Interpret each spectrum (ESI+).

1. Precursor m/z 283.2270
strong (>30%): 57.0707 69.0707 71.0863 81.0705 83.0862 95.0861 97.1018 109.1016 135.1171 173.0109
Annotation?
The ion is C17H31O3+. Eluted at 33.6 min.
Peak assignments: 135.1171 C10H15+ | 109.1016 C8H13+ | 97.1018 C7H13+ | 95.0861 C7H11+ | 83.0862 C6H11+ | 81.0705 C6H9+ | 71.0863 C5H11+ | 69.0707 C5H9+ | 57.0707 C4H9+

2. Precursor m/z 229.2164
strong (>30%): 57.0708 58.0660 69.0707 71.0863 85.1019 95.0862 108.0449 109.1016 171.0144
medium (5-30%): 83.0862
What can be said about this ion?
Likely formula C14H28O2 ([M+H]+, ion C14H29O2+). Eluted at 33.4 min.
Peak assignments: 109.1016 C8H13+ | 95.0862 C7H11+ | 85.1019 C6H13+ | 83.0862 C6H11+ | 71.0863 C5H11+ | 69.0707 C5H9+ | 57.0708 C4H9+

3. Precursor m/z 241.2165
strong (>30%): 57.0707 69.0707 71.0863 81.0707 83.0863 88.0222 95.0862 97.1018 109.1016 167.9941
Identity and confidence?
The ion is C15H29O2+. Eluted at 33.5 min.
Peak assignments: 109.1016 C8H13+ | 97.1018 C7H13+ | 95.0862 C7H11+ | 83.0863 C6H11+ | 81.0707 C6H9+ | 71.0863 C5H11+ | 69.0707 C5H9+ | 57.0707 C4H9+

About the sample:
Source given for the study: environmental samples
Method: amino acid targeted analysis
Material: fracking fluid
Dataset: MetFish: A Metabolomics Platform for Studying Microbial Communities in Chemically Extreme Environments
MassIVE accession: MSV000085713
